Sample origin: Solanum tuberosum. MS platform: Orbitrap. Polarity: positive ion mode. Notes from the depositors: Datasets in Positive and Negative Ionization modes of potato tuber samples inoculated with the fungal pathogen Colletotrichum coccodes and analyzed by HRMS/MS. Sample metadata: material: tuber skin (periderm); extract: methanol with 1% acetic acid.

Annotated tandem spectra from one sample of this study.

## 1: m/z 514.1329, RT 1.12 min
146.0215(1.000)[C6H5NNaO2+] 514.1315(0.417)[C23H25NNaO11+ (precursor)] 140.0684(0.141)[C5H11NNaO2+] 391.1001(0.127)[C17H20NaO9+] 102.0319(0.102)[C5H5NNa+] 91.9695(0.073) 147.0443(0.062)[C9H7O2+] 207.0666(0.054)[C11H11O4+] 105.1123(0.031) 114.8613(0.030)
Assignment: Ion C23H25NNaO11+, likely [M+Na]+ of C23H25NO11; structure open. Another ion of the same compound would help confirm this.

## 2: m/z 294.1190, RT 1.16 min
145.0862(1.000)[C7H13O3+] 81.0707(0.873)[C6H9+] 127.0758(0.627)[C7H11O2+] 259.0813(0.273)[C11H15O7+ loss of H2O + NH3] 241.0707(0.141)[C11H13O6+ loss of 2 H2O + NH3] 99.0810(0.092)[C6H11O+] 231.0866(0.034) 277.0942(0.034) 109.0656(0.033) 87.0085(0.030) 252.9755(0.029) 91.9639(0.029) 79.0551(0.023)
Assignment: Ion C11H20NO8+, likely [M+NH4]+ of C11H16O8; structure open.

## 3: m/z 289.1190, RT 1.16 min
216.1023(1.000)[C13H14NO2+ loss of C2H3NO2] 170.0966(0.684)[C12H12N+] 272.0918(0.438)[C15H14NO4+ loss of NH3] 289.1193(0.362)[C15H17N2O4+ (precursor)] 180.0809(0.257)[C13H10N+] 210.0920(0.244)[C14H12NO+ loss of CH5NO3] 226.0867(0.146)[C14H12NO2+ loss of CH5NO2] 188.0712(0.091)[C11H10NO2+] 90.9775(0.089) 198.0920(0.089)[C13H12NO+ loss of C2H5NO3] 168.0811(0.087)[C12H10N+] 167.0715(0.085)[C9H11O3+] 237.9091(0.079) 146.0608(0.072)[C9H8NO+] 212.0712(0.069)[C13H10NO2+ loss of C2H7NO2] 220.9361(0.064) 255.9198(0.056)
Assignment: Ion formula C15H17N2O4+; adduct and structure open.

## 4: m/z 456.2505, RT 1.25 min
456.2482(1.000)[C25H34N3O5+ (precursor)] 222.1124(0.920)[C12H16NO3+] 147.0442(0.706)[C9H7O2+] 310.2119(0.196)[C16H28N3O3+] 204.1029(0.166)[C12H14NO2+] 165.0547(0.160)[C9H9O3+] 72.0815(0.101)[C4H10N+] 114.9606(0.088) 123.0444(0.085)[C7H7O2+] 163.8228(0.085) 218.1187(0.081)[C13H16NO2+] 346.8033(0.072) 250.2480(0.069)
Assignment: Ion C25H34N3O5+, likely [M+H]+ of C25H33N3O5; structure open.
Possible structures for C25H33N3O5 [M+H]+ (probability): O=C(C=Cc1ccc(O)cc1)NCCCCNCCCNC(=O)CCc1ccc(O)c(O)c1 (in silico), p=0.19; something else, p=0.81

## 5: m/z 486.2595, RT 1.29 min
177.0545(1.000)[C10H9O3+] 486.2596(0.886)[C26H36N3O6+ (precursor)] 234.1122(0.831)[C13H16NO3+] 145.0282(0.343)[C9H5O2+] 310.2108(0.190) 236.1288(0.131)[C13H18NO3+] 293.1859(0.056)[C16H25N2O3+] 72.0813(0.051)[C4H10N+] 163.0387(0.042)[C9H7O3+] 165.0547(0.042)[C9H9O3+] 117.0339(0.037) 433.7079(0.030) 59.0082(0.024)
Assignment: Ion C26H36N3O6+, likely [M+H]+ of C26H35N3O6; structure open.
Possible structures for C26H35N3O6 [M+H]+ (probability): COc1cc(C=CC(=O)NCCCNCCCCNC(=O)CCc2ccc(O)c(O)c2)ccc1O (in silico), p=0.20; something else, p=0.80

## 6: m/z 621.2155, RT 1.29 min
621.2147(1.000)[C28H38NaO14+ (precursor)] 232.0703(0.264)[C11H13NaO4+•] 459.1638(0.238)[C22H28NaO9+] 395.1310(0.213)[C17H24NaO9+] 381.1149(0.206)[C16H22NaO9+] 205.0471(0.168)[C9H10NaO4+] 249.0733(0.086)[C11H14NaO5+] 91.9630(0.061) 185.0427(0.049)[C6H10NaO5+] 219.0621(0.044)[C10H12NaO4+] 586.7680(0.043) 317.3604(0.037) 588.6758(0.035) 619.1048(0.034) 280.1119(0.032) 119.8425(0.029) 53.9444(0.029) 88.9074(0.027)
Assignment: Ion C28H38NaO14+, likely [M+Na]+ of C28H38O14; structure open.
Possible structures for C28H38O14 [M+Na]+ (probability): COc1cc(C=CCO)cc(OC)c1OC(CO)C(O)c1cc(OC)c(OC2OC(CO)C(O)C(O)C2O)c(OC)c1, p=0.44; COc1cc(C(O)C(COC2OC(CO)C(O)C(O)C2O)Oc2c(OC)cc(CC=CO)cc2OC)cc(OC)c1O, p=0.04; COc1cc(OC(CO)C(O)c2cc(OC)c(OC3OC(CO)C(O)C(O)C3O)c(OC)c2)c(OC)cc1C=CCO, p=0.04; something else, p=0.48

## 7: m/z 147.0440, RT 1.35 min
119.0493(1.000)[C8H7O+ loss of CO] 147.0438(0.925)[C9H7O2+ (precursor)] 91.0547(0.426)[C7H7+ loss of C2O2] 123.9644(0.315) 64.9280(0.080) 124.0149(0.041) 65.0393(0.024) 84.0813(0.024) 130.0500(0.022)
Assignment: Ion formula C9H7O2+; adduct and structure open.

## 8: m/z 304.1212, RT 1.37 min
286.1112(1.000)[C13H20NO4S+ loss of H2O] 181.0681(0.809)[C10H13OS+] 97.0654(0.689)[C6H9O+] 88.0396(0.669)[C3H6NO2+] 165.0908(0.591)[C10H13O2+] 157.0106(0.577) 226.8929(0.524) 111.0263(0.489)[C6H7S+] 155.0157(0.482)[C7H7O2S+] 161.0598(0.424)[C10H9O2+] 151.0571(0.406)[C9H11S+] 119.0856(0.376)[C9H11+] 111.0445(0.339)[C6H7O2+] 237.0291(0.328) 201.0805(0.313) 153.0731(0.267)[C9H13S+] 123.0440(0.263)[C7H7O2+] 105.0702(0.250)[C8H9+] 151.0214(0.250)[C8H7OS+] 55.0188(0.238)[C3H3O+] 117.0700(0.194)[C9H9+] 164.1078(0.187)[C10H14NO+] 113.0598(0.177)[C6H9O2+] 197.0639(0.175)[C10H13O2S+] 97.0283(0.174)[C5H5O2+] 79.0550(0.166)[C6H7+] 240.1057(0.165)[C12H18NO2S+ loss of CH2O2 + H2O] 97.0113(0.164)[C5H5S+]
Assignment: Ion formula C13H22NO5S+; adduct and structure open.

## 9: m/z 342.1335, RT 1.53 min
207.0651(1.000)[C11H11O4+] 175.0390(0.638)[C10H7O3+] 147.0441(0.265)[C9H7O2+] 119.0494(0.226)[C8H7O+] 100.1126(0.218) 342.1339(0.157)[C19H20NO5+ (precursor)] 91.0548(0.081)[C7H7+] 145.0649(0.035)[C10H9O+] 157.0393(0.023)
Assignment: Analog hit: N-trans-Feruloyloctopamine | COc1cc(C=CC(=O)NCC(O)c2ccc(O)cc2)ccc1O | [M+H-H2O]+ | delta +30.0106 | +CH2O. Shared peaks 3, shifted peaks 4. That gives C19H20NO5+. The formula is firmer than the structure.

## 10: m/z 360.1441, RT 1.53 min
207.0650(1.000)[C11H11O4+] 175.0389(0.629)[C10H7O3+] 147.0439(0.265)[C9H7O2+] 119.0494(0.224)[C8H7O+] 342.1334(0.219)[C19H20NO5+ loss of H2O] 91.0548(0.059)[C7H7+] 91.9692(0.035)
Assignment: Ion C19H22NO6+, likely [M+H]+ of C19H21NO6; structure open.
Possible structures for C19H21NO6 [M+H]+ (probability): COc1cc(C=CC(=O)NCCc2ccc(O)c(O)c2)cc(OC)c1O, p=0.13; COc1cc(C=CC(=O)NCC(O)c2ccc(O)cc2)cc(OC)c1O (in silico), p=0.04; something else, p=0.83

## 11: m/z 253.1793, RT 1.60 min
235.1684(1.000)[C15H23O2+ loss of H2O] 177.1272(0.708)[C12H17O+ loss of C3H8O2] 111.0804(0.260)[C7H11O+] 69.0704(0.238)[C5H9+] 165.0904(0.186)[C10H13O2+ loss of C5H12O] 75.0445(0.185)[C3H7O2+] 93.0549(0.183)[C3H9O3+] 253.1800(0.153)[C15H25O3+ (precursor)] 107.0494(0.147)[C7H7O+] 81.0702(0.130)[C6H9+] 217.1582(0.111)[C15H21O+ loss of 2 H2O] 121.1013(0.110)[C9H13+] 161.1168(0.107)[C8H17O3+ loss of C7H8] 93.0702(0.104)[C7H9+] 57.0342(0.099)[C3H5O+] 133.1005(0.085)[C10H13+] 147.1166(0.084)[C11H15+] 107.0857(0.083)[C8H11+] 205.1575(0.082) 97.0651(0.065)[C6H9O+] 109.1012(0.063)[C8H13+] 87.0807(0.061)[C5H11O+] 104.0496(0.060) 86.9822(0.056)
Assignment: Ion formula C15H25O3+; adduct and structure open.

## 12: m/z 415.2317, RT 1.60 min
235.1689(1.000)[C15H23O2+] 253.1793(0.931)[C15H25O3+] 177.1272(0.832)[C12H17O+] 111.0807(0.132)[C7H11O+] 217.1581(0.102)[C15H21O+] 81.0704(0.093)[C6H9+] 85.0290(0.084)[C4H5O2+] 165.0907(0.069)[C10H13O2+] 205.1584(0.066) 107.0493(0.055) 107.0856(0.054)[C8H11+] 121.1012(0.052)[C9H13+] 159.1166(0.048) 109.1011(0.046)[C8H13+] 97.0292(0.046) 93.0702(0.045) 161.0957(0.045)[C11H13O+] 204.8995(0.044) 292.9395(0.041) 312.1127(0.039) 147.1170(0.039) 53.9211(0.032) 82.0888(0.026)
Assignment: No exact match. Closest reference: 3,5,5-Trimethyl-4-[3-(beta-D-glucopyranosyloxy)butyl]-2-cyclohexene-1-one, CC1=CC(=O)CC(C)(C)C1CCC(C)OC1OC(CO)C(O)C(O)C1O ([M+H]+ 373.2221), shifted by +42.0106 (+C2H2O). 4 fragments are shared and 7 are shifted. Ion C21H35O8+, neutral C21H34O8. Treat the relationship as a lead only.

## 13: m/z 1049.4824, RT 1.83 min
1049.4814(1.000)[C52H65N12O12+ (precursor)] 136.0756(0.691)[C8H10NO+] 273.1220(0.378)[C11H13N8O+] 146.0600(0.365)[C9H8NO+] 181.0967(0.193)[C9H13N2O2+] 188.0701(0.187)[C11H10NO2+] 112.0869(0.125)[C5H10N3+] 344.1703(0.096) 209.0927(0.091)[C10H13N2O3+] 301.1176(0.069) 169.0760(0.062)[C11H9N2+] 115.0866(0.046)[C5H11N2O+] 95.0606(0.046)[C5H7N2+] 863.3973(0.040) 456.0726(0.039) 159.0916(0.038)[C10H11N2+] 662.9943(0.037) 300.7684(0.036) 316.3549(0.035) 140.0108(0.034) 484.1498(0.034)
Assignment: Ion C52H65N12O12+, likely [M+H]+ of C52H64N12O12; structure open.

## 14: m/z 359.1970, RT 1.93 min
342.1703(1.000)[C20H24NO4+ loss of NH3] 359.1972(0.755)[C20H27N2O4+ (precursor)] 144.0810(0.665)[C10H10N+] 180.0809(0.613)[C13H10N+] 286.1803(0.370)[C18H24NO2+ loss of C2H3NO2] 324.1593(0.253)[C20H22NO3+ loss of H2O + NH3] 168.0809(0.181)[C12H10N+] 196.0759(0.163)[C13H10NO+] 282.1488(0.147)[C18H20NO2+ loss of C2H7NO2] 130.0654(0.135)[C9H8N+] 188.0708(0.107)[C11H10NO2+] 306.1481(0.088)[C20H20NO2+ loss of 2 H2O + NH3] 260.1440(0.078)[C19H18N+ loss of CH9NO4] 91.9628(0.070) 182.0967(0.068)[C13H12N+] 296.1643(0.067)[C19H22NO2+ loss of CH5NO2] 298.1815(0.064)[C19H24NO2+ loss of CH3NO2] 146.0612(0.059)[C9H8NO+] 278.1531(0.059)[C19H20NO+ loss of CH7NO3] 313.1897(0.046) 83.0860(0.044)[C6H11+] 169.0877(0.040) 122.9827(0.040) 280.1685(0.039) 158.0968(0.036) 268.1702(0.036) 213.0786(0.035) 184.0764(0.034)
Assignment: Ion C20H27N2O4+, likely [M+H]+ of C20H26N2O4; structure open.
Possible structures for C20H26N2O4 [M+H]+ (probability): O=C(O)CCCCCCCC1NC(C(=O)O)Cc2c1[nH]c1ccccc21 (in silico), p=0.15; something else, p=0.85

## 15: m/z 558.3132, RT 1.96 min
199.1695(1.000)[C12H23O2+] 85.0291(0.781)[C4H5O2+] 181.1587(0.515)[C12H21O+] 163.1484(0.364)[C12H19+] 145.0497(0.218)[C6H9O4+] 127.0393(0.144)[C6H7O3+] 97.0290(0.133)[C5H5O2+] 217.1797(0.128)[C12H25O3+] 163.0605(0.123)[C6H11O5+] 109.0290(0.094)[C6H5O2+] 83.0862(0.085)[C6H11+] 81.0345(0.082)[C5H5O+] 69.0343(0.078)[C4H5O+] 97.1016(0.071)[C7H13+] 167.9639(0.067) 229.8612(0.065) 61.0294(0.065)[C2H5O2+] 107.0870(0.065) 164.9417(0.062) 449.8824(0.058)
Assignment: Ion C24H48NO13+, likely [M+NH4]+ of C24H44O13; structure open.

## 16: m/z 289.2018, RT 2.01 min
289.2017(1.000)[C16H25N4O+ (precursor)] 72.0815(0.562)[C4H10N+] 216.1375(0.323) 120.0807(0.240)[C8H10N+] 174.1273(0.214)[C12H16N+] 162.0913(0.125)[C10H12NO+] 258.1599(0.119)[C15H20N3O+ loss of CH5N] 215.1532(0.102) 146.0962(0.092)[C10H12N+] 97.0765(0.087)[C5H9N2+] 272.1753(0.086)[C16H22N3O+ loss of NH3] 174.0910(0.077)[C11H12NO+] 233.1644(0.075)[C14H21N2O+ loss of C2H4N2] 129.1020(0.074)[C6H13N2O+] 90.9767(0.069) 147.0802(0.066)[C10H11O+] 111.0919(0.051)[C6H11N2+] 176.1069(0.049)[C11H14NO+] 70.0657(0.048)[C4H8N+] 237.9072(0.043) 105.0700(0.039)[C8H9+] 114.1028(0.038)[C5H12N3+] 134.0963(0.029)[C9H12N+] 255.9187(0.027) 91.0543(0.027)[C7H7+] 103.0542(0.024)[C8H7+] 57.0452(0.023)[C2H5N2+] 170.1200(0.020)
Assignment: Ion C16H25N4O+; neutral C16H24N4O, RDBE 7; structure open.

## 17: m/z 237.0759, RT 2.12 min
237.0756(1.000)[C12H13O5+ (precursor)] 107.0862(0.157)[C8H11+] 135.1173(0.139) 222.0511(0.133) 93.0703(0.127)[C7H9+] 81.0705(0.126)[C6H9+] 213.9226(0.126) 176.0469(0.126)[C10H8O3+•] 149.1328(0.117) 119.0857(0.107)[C9H11+] 57.0344(0.106)[C3H5O+] 189.1630(0.106) 69.0708(0.102)[C5H9+] 109.1016(0.097) 193.0500(0.091)[C10H9O4+ loss of C2H4O] 91.9636(0.088) 219.1744(0.088) 121.1015(0.085)[C9H13+] 207.0284(0.083)[C10H7O5+ loss of C2H6] 105.0702(0.081)[C8H9+] 201.9224(0.081) 201.1617(0.068) 191.0330(0.068) 95.0863(0.066) 83.0498(0.063)[C5H7O+] 111.0809(0.057)
Assignment: Ion C12H13O5+, likely [M+H]+ of C12H12O5; structure open.
Possible structures for C12H12O5 [M+H]+ (probability): 5,6,7-Trimethoxycoumarin, COc1cc2oc(=O)ccc2c(OC)c1OC, p=0.11; something else, p=0.89

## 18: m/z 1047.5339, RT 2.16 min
85.0291(1.000)[C4H5O2+] 253.1951(0.328)[C19H25+] 129.0548(0.291)[C6H9O3+] 415.3223(0.288)[C27H43O3+] 271.2059(0.232)[C19H27O+] 1047.5242(0.144) 157.1014(0.136)[C12H13+] 145.0498(0.117)[C6H9O4+] 397.3109(0.108)[C27H41O2+] 83.0500(0.097)[C5H7O+] 147.0652(0.094)[C6H11O4+] 115.0756(0.093)[C6H11O2+] 109.1014(0.079)[C8H13+] 159.1171(0.072)[C12H15+] 147.1167(0.071)[C11H15+] 127.0391(0.071)[C6H7O3+] 97.0288(0.071)[C5H5O2+] 577.3705(0.066) 121.1014(0.065)[C9H13+] 109.0652(0.062)[C7H9O+] 885.4772(0.062) 723.4330(0.058)[C39H63O12+] 87.0451(0.052)[C4H7O2+] 131.0853(0.052)[C10H11+] 145.1011(0.051)[C11H13+] 133.1009(0.050)[C10H13+] 143.0862(0.047)[C11H11+] 721.4072(0.045)
Assignment: Ion formula C51H83O22+; adduct and structure open.

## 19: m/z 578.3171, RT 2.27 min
219.1743(1.000)[C15H23O+] 201.1638(0.692)[C15H21+] 85.0291(0.595)[C4H5O2+] 145.1012(0.324)[C11H13+] 81.0342(0.271)[C5H5O+] 159.1169(0.188)[C12H15+] 127.0394(0.169)[C6H7O3+] 81.0705(0.156)[C6H9+] 145.0495(0.150)[C6H9O4+] 97.0290(0.142)[C5H5O2+] 105.0702(0.135)[C8H9+] 175.1484(0.119)[C13H19+] 107.0860(0.115)[C8H11+] 131.0858(0.111)[C10H11+] 135.1168(0.093)[C10H15+] 69.0343(0.085)[C4H5O+] 237.1846(0.085)[C15H25O2+] 119.0862(0.079)[C9H11+] 109.1012(0.077)[C8H13+] 173.1332(0.065)[C13H17+] 95.0859(0.062)[C7H11+] 121.1010(0.055)[C9H13+] 93.0704(0.053)[C7H9+] 133.1020(0.052)[C10H13+] 83.0501(0.045)[C5H7O+] 161.1331(0.044)[C12H17+] 147.8093(0.044) 163.0606(0.042)[C6H11O5+]
Assignment: Ion C27H48NO12+, likely [M+NH4]+ of C27H44O12; structure open.

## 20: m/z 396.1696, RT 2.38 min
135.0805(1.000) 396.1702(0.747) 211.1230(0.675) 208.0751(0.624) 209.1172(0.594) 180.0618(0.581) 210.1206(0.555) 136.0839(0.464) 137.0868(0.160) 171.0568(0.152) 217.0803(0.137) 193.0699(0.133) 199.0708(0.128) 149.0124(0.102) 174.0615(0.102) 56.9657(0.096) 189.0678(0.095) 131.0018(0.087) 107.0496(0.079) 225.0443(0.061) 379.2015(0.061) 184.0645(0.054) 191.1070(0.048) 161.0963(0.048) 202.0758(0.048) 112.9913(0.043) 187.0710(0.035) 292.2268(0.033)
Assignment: Not annotated.
